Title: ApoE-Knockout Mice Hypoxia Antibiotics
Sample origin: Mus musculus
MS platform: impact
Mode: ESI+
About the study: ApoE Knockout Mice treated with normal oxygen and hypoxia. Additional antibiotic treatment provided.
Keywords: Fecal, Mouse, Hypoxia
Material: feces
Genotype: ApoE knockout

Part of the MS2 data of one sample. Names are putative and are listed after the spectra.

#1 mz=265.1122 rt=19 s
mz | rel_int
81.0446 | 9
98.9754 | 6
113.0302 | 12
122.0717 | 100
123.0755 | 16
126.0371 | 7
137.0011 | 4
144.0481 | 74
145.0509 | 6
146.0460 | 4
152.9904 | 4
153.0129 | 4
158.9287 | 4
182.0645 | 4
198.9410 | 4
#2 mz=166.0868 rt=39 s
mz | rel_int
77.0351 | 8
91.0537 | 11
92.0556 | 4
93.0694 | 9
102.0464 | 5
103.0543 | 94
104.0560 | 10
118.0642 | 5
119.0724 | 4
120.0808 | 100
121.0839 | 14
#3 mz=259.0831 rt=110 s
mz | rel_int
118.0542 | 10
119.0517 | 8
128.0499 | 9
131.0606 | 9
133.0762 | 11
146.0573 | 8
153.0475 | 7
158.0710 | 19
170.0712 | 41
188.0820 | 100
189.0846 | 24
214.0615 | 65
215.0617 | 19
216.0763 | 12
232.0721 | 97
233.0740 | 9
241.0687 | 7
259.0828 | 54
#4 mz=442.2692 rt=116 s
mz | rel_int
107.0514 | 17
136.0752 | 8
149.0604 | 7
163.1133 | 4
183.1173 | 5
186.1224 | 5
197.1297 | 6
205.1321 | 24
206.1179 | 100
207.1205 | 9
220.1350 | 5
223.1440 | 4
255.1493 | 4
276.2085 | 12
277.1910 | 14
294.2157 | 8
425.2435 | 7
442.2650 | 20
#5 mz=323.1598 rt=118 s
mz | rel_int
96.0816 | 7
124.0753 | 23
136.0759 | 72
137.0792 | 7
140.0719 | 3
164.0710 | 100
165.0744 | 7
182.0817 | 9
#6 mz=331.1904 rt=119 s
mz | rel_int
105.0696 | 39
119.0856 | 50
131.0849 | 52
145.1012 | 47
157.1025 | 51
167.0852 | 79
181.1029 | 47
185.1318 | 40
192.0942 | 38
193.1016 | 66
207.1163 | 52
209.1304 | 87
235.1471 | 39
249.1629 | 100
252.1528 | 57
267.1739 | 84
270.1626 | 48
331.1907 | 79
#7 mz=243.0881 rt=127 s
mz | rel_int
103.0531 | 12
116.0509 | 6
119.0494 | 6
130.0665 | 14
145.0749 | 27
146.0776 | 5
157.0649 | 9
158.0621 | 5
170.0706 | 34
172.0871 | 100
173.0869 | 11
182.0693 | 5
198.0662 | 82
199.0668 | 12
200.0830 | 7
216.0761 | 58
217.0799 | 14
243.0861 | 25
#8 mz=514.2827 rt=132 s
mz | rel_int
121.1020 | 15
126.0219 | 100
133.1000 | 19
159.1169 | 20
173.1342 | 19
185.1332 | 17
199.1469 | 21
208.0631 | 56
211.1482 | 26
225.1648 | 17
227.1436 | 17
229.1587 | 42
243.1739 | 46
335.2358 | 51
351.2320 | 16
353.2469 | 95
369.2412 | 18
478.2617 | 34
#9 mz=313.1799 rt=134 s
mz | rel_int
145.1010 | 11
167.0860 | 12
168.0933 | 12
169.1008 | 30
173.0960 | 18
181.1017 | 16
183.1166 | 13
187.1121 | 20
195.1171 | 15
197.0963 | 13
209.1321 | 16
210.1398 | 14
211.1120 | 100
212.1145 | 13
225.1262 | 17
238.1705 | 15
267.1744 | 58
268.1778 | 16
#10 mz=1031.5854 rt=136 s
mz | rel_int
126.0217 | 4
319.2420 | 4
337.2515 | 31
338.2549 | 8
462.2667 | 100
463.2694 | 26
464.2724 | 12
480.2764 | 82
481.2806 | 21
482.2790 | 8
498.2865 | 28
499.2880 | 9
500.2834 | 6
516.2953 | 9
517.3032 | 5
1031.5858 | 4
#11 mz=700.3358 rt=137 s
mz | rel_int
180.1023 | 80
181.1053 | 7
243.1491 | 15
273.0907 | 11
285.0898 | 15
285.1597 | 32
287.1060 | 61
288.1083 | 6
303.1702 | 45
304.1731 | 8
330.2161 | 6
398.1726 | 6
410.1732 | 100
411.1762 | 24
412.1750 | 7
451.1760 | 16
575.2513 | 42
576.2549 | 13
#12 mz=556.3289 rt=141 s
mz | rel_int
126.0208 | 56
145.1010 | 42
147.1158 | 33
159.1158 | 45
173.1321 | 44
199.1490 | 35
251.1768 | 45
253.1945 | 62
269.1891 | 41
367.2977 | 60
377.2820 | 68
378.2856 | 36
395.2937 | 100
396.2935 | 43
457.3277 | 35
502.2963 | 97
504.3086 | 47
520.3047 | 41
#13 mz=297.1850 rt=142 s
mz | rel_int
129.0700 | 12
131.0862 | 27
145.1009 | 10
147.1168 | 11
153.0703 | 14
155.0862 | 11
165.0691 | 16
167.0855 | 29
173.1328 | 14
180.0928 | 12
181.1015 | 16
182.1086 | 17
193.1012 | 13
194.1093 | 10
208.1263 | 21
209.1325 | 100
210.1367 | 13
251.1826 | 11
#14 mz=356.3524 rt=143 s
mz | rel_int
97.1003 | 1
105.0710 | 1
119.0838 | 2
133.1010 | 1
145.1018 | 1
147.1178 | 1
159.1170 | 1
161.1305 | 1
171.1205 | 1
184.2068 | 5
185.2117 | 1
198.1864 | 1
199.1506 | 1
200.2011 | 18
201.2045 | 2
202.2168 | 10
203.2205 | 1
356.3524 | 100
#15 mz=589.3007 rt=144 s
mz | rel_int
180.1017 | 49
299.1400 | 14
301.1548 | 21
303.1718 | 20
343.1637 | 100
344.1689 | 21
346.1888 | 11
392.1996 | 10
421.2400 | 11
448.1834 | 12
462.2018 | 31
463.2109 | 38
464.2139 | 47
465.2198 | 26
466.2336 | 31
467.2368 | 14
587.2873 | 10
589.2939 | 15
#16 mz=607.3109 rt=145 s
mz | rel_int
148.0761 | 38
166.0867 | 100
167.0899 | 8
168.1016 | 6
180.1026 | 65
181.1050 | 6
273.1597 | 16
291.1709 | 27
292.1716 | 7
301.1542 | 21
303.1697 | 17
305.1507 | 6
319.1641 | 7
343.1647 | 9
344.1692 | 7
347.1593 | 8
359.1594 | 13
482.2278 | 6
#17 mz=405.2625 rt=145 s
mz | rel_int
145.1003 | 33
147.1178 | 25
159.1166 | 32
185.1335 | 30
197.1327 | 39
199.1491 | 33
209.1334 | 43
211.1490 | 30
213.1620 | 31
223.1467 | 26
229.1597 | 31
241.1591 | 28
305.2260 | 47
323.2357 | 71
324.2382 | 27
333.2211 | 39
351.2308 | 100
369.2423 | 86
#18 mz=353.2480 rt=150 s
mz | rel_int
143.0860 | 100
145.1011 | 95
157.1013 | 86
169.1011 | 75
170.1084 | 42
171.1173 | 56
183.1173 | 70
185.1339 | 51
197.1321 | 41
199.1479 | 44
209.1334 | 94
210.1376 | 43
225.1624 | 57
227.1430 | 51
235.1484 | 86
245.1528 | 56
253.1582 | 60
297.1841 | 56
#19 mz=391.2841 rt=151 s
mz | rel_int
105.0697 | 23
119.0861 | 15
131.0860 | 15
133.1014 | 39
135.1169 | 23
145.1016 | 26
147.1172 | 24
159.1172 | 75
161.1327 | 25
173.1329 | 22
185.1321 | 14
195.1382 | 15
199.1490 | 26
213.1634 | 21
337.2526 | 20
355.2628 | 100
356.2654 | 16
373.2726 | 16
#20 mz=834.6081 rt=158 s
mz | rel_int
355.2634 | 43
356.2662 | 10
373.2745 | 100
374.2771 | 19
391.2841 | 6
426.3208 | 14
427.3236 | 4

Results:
1 (265.1122): The ion is C12H17N4OS+. Likely class: Diazines. (p = 1.00).
Peak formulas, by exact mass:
- 81.0446 C4H5N2+
- 122.0717 C6H8N3+
- 126.0371 C6H8NS+
- 144.0481 C6H10NOS+
- 182.0645 C9H12NOS+ (C3H5N3 lost)
2 (166.0868): Level 3: C9H11NO2 | [M+H]+ | Phenylalanine or isomer | NC(Cc1ccccc1)C(=O)O.
Peak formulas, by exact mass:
- 91.0537 C7H7+ (C2H5NO2 lost)
- 93.0694 C7H9+ (C2H3NO2 lost)
- 103.0543 C8H7+ (CH5NO2 lost)
- 120.0808 C8H10N+ (CH2O2 lost)
3 (259.0831): Likely formula C12H10N4O3 ([M+H]+, ion C12H11N4O3+).
Ranked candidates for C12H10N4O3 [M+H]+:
- 30% 11-hydroxylumichrome, Cc1cc2nc3[nH]c(=O)[nH]c(=O)c3nc2cc1CO
- 6% 8-(hydroxymethyl)-7-methyl-1H-benzo[g]pteridine-2,4-dione, Cc1cc2nc3c(=O)[nH]c(=O)nc-3[nH]c2cc1CO (in silico)
- 64% something else
Peak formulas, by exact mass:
- 128.0499 C9H6N+
- 131.0606 C8H7N2+
- 133.0762 C8H9N2+
- 158.0710 C9H8N3+
- 170.0712 C10H8N3+ (C2H3NO3 lost)
- 188.0820 C10H10N3O+ (C2HNO2 lost)
- 214.0615 C11H8N3O2+ (CH3NO lost)
- 216.0763 C11H10N3O2+ (HNCO lost)
- 232.0721 C11H10N3O3+ (HCN lost)
- 259.0828 C12H11N4O3+ precursor
4 (442.2692): Likely formula C25H35N3O4 ([M+H]+, ion C25H36N3O4+).
Ranked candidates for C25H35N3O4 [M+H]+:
- 16% NCCCCN(CCCNC(=O)CCc1ccc(O)cc1)C(=O)CCc1ccc(O)cc1 (in silico)
- 6% O=C(CCc1ccc(O)cc1)NCCCCNCCCNC(=O)CCc1ccc(O)cc1 (in silico)
- 78% something else
Peak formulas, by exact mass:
- 136.0752 C8H10NO+
- 149.0604 C9H9O2+
- 183.1173 C14H15+
- 197.1297 C10H17N2O2+
- 206.1179 C12H16NO2+
- 223.1440 C12H19N2O2+
- 277.1910 C16H25N2O2+
- 425.2435 C25H33N2O4+ (NH3 lost)
5 (323.1598): The ion is C16H23N2O5+. (p = 0.98).
Peak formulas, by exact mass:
- 96.0816 C6H10N+
- 124.0753 C7H10NO+
- 136.0759 C8H10NO+
- 164.0710 C9H10NO2+
- 182.0817 C9H12NO3+
6 (331.1904): The ion is C20H27O4+.
Peak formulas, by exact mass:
- 105.0696 C8H9+
- 119.0856 C9H11+
- 131.0849 C10H11+
- 145.1012 C11H13+
- 167.0852 C13H11+
- 185.1318 C14H17+
- 235.1471 C18H19+ (C2H8O4 lost)
- 249.1629 C19H21+ (CH6O4 lost)
- 267.1739 C19H23O+ (CH2O2 + H2O lost)
- 270.1626 C18H22O2+•
- 331.1907 C20H27O4+ precursor
7 (243.0881): Neutral formula C12H10N4O2 ([M+H]+); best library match lumichrome, SMILES Cc1cc2nc3nc(O)nc(O)c3nc2cc1C.
Peak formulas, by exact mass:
- 170.0706 C10H8N3+ (C2H3NO2 lost)
- 172.0871 C10H10N3+ (C2HNO2 lost)
- 198.0662 C11H8N3O+ (CH3NO lost)
- 200.0830 C11H10N3O+ (HNCO lost)
- 216.0761 C11H10N3O2+ (HCN lost)
- 243.0861 C12H11N4O2+ precursor
8 (514.2827): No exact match. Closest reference: a known compound, CC(CCC(=O)NCCS(=O)(=O)O)C1CCC2C3C=CC4CC(=O)CCC4(C)C3CC(O)C12C ([M+H]+ 496.2727), shifted by +18.0106 (+H2O). 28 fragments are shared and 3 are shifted. Ion formula C26H44NO7S+. The scaffold is a hypothesis.
Peak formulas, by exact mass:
- 121.1020 C9H13+
- 126.0219 C2H8NO3S+
- 159.1169 C12H15+
- 185.1332 C14H17+
- 208.0631 C7H14NO4S+
- 211.1482 C16H19+
- 225.1648 C17H21+
- 227.1436 C16H19O+
- 229.1587 C16H21O+
- 243.1739 C17H23O+
- 335.2358 C24H31O+
- 353.2469 C24H33O2+
- 478.2617 C26H40NO5S+ (2 H2O lost)
9 (313.1799): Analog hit: 9-hydroxy-1,4a-dimethyl-7-propan-2-yl-2,3,4,9,10,10a-hexahydrophenanthrene-1-carboxylic acid | CC(C)c1ccc2c(c1)C(O)CC1C(C)(C(=O)O)CCCC21C | [M+H-H2O]+ | delta +13.9793 | +O -H2. 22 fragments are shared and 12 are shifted. That gives C20H25O3+. The link is tentative.
Peak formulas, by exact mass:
- 145.1010 C11H13+
- 167.0860 C13H11+
- 168.0933 C13H12+•
- 169.1008 C13H13+
- 173.0960 C12H13O+
- 181.1017 C14H13+
- 183.1166 C14H15+
- 187.1121 C13H15O+
- 195.1171 C15H15+
- 197.0963 C14H13O+
- 209.1321 C16H17+
- 210.1398 C16H18+•
- 211.1120 C15H15O+
- 267.1744 C19H23O+ (CH2O2 lost)
10 (1031.5854): The ion is C52H91N2O14S2+. Likely class: Steroids and steroid derivatives. (p = 1.00).
Ranked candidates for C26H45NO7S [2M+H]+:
- 30% Taurocholic acid, CC(CCC(=O)NCCS(=O)(=O)O)C1CCC2C3C(O)CC4CC(O)CCC4(C)C3CC(O)C12C
- 3% CC1CC(O)CC2CC(O)C3C(CC(O)C4(C)C(C(C)CCC(=O)NCCS(=O)(=O)O)CCC34)C12
- 67% something else
Peak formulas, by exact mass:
- 126.0217 C2H8NO3S+
- 1031.5858 C52H91N2O14S2+ precursor
11 (700.3358): Likely formula C35H49N5O8S ([M+H]+, ion C35H50N5O8S+). Likely class: Tetrapyrroles and derivatives.
Ranked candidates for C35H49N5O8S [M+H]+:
- 6% CCC1=C(C)C(Cc2[nH]c(Cc3[nH]c(CC4NC(=O)C(C)=C4CC)c(C)c3CCC(=O)O)c(CCC(=O)NCCS(=O)(=O)O)c2C)NC1=O (in silico)
- 5% CCC1=C(C)C(Cc2[nH]c(Cc3[nH]c(CC4NC(=O)C(C)=C4CC)c(C)c3CCC(=O)NCCS(=O)(=O)O)c(CCC(=O)O)c2C)NC1=O (in silico)
- 89% something else
Peak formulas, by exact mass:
- 180.1023 C10H14NO2+
- 243.1491 C15H19N2O+
- 303.1702 C17H23N2O3+
- 330.2161 C19H28N3O2+
- 451.1760 C26H27O7+
- 575.2513 C28H39N4O7S+
12 (556.3289): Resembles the [M+H]+ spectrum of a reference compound (CC(C=CC(=O)NCCS(=O)(=O)O)C1CCC2C3C(O)C(O)C4CC(O)CCC4(C)C3CCC12C, m/z 514.2833); the precursor differs by +C3H6. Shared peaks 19, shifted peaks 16. Ion C29H50NO7S+, neutral C29H49NO7S. The scaffold is a hypothesis.
Peak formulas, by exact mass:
- 145.1010 C11H13+
- 173.1321 C13H17+
- 199.1490 C15H19+
- 253.1945 C19H25+
- 269.1891 C19H25O+
- 367.2977 C26H39O+
- 377.2820 C27H37O+
- 378.2856 C19H40NO6+
- 395.2937 C27H39O2+
- 396.2935 C23H42NO2S+
13 (297.1850): The ion is C20H25O2+. (p = 1.00).
Peak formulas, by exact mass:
- 129.0700 C10H9+
- 131.0862 C10H11+
- 145.1009 C11H13+
- 147.1168 C11H15+
- 153.0703 C12H9+
- 155.0862 C12H11+
- 165.0691 C13H9+
- 167.0855 C13H11+
- 173.1328 C13H17+
- 180.0928 C14H12+•
- 181.1015 C14H13+
- 182.1086 C14H14+•
- 193.1012 C15H13+
- 194.1093 C15H14+•
- 209.1325 C16H17+ (C4H8O2 lost)
14 (356.3524): The ion is C22H46NO2+.
Peak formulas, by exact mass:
- 97.1003 C7H13+
- 133.1010 C10H13+
- 147.1178 C11H15+
- 184.2068 C12H26N+
- 198.1864 C12H24NO+
- 200.2011 C12H26NO+
- 202.2168 C12H28NO+
- 356.3524 C22H46NO2+ precursor
15 (589.3007): Likely formula C33H40N4O6 ([M+H]+, ion C33H41N4O6+). Likely class: Tetrapyrroles and derivatives. (p = 0.91).
Ranked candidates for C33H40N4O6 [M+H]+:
- 39% C=CC1=C(C)C(CC2=NC(=Cc3[nH]c(CC4NC(=O)C(C)=C4CC)c(C)c3CCC(=O)O)C(CCC(=O)O)=C2C)NC1=O
- 61% something else
Peak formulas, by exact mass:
- 180.1017 C10H14NO2+
- 299.1400 C17H19N2O3+
- 301.1548 C17H21N2O3+
- 303.1718 C17H23N2O3+
- 343.1637 C19H23N2O4+
- 346.1888 C19H26N2O4+•
- 462.2018 C26H28N3O5+
- 463.2109 C28H31O6+
- 465.2198 C30H29N2O3+
- 466.2336 C26H32N3O5+
16 (607.3109): Likely formula C33H42N4O7 ([M+H]+, ion C33H43N4O7+). Likely class: Tetrapyrroles and derivatives. (p = 0.94).
Peak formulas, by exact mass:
- 148.0761 C9H10NO+
- 166.0867 C9H12NO2+
- 168.1016 C9H14NO2+
- 180.1026 C10H14NO2+
- 273.1597 C16H21N2O2+
- 291.1709 C16H23N2O3+
- 301.1542 C17H21N2O3+
- 303.1697 C17H23N2O3+
- 305.1507 C16H21N2O4+
- 319.1641 C17H23N2O4+
- 343.1647 C19H23N2O4+
- 347.1593 C18H23N2O5+
- 359.1594 C19H23N2O5+
- 482.2278 C26H32N3O6+
17 (405.2625): Level 3: C24H36O5 | [M+H]+ | 3a-7,12-diketo-cholanic-acid or isomer | CC(CCC(=O)O)C1CCC2C3C(=O)CC4CC(O)CCC4(C)C3CC(=O)C12C.
Peak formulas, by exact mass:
- 145.1003 C11H13+
- 147.1178 C11H15+
- 159.1166 C12H15+
- 185.1335 C14H17+
- 197.1327 C15H17+
- 199.1491 C15H19+
- 209.1334 C16H17+
- 211.1490 C16H19+
- 229.1597 C16H21O+
- 305.2260 C23H29+
- 323.2357 C23H31O+ (CH6O4 lost)
- 333.2211 C24H29O+ (H8O4 lost)
- 351.2308 C24H31O2+ (3 H2O lost)
- 369.2423 C24H33O3+ (2 H2O lost)
18 (353.2480): The ion is C24H33O2+. Likely class: Steroids and steroid derivatives. Possibly formed in the source. (p = 1.00).
Peak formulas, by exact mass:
- 143.0860 C11H11+
- 145.1011 C11H13+
- 157.1013 C12H13+
- 169.1011 C13H13+
- 170.1084 C13H14+•
- 171.1173 C13H15+
- 183.1173 C14H15+
- 197.1321 C15H17+
- 199.1479 C15H19+
- 209.1334 C16H17+
- 227.1430 C16H19O+
- 235.1484 C18H19+
- 245.1528 C16H21O2+
- 253.1582 C18H21O+
- 297.1841 C20H25O2+ (C4H8 lost)
19 (391.2841): The ion is C24H39O4+. Likely class: Steroids and steroid derivatives. (p = 1.00).
Peak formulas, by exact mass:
- 105.0697 C8H9+
- 119.0861 C9H11+
- 131.0860 C10H11+
- 133.1014 C10H13+
- 135.1169 C10H15+
- 145.1016 C11H13+
- 147.1172 C11H15+
- 159.1172 C12H15+
- 161.1327 C12H17+
- 173.1329 C13H17+
- 185.1321 C14H17+
- 195.1382 C12H19O2+
- 199.1490 C15H19+
- 213.1634 C16H21+
- 337.2526 C24H33O+ (3 H2O lost)
- 355.2628 C24H35O2+ (2 H2O lost)
- 373.2726 C24H37O3+ (H2O lost)
20 (834.6081): The ion is C48H84NO10+. Likely class: Steroids and steroid derivatives. (p = 0.97).
Peak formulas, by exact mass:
- 355.2634 C24H35O2+
- 373.2745 C24H37O3+
- 391.2841 C24H39O4+
- 426.3208 C24H44NO5+
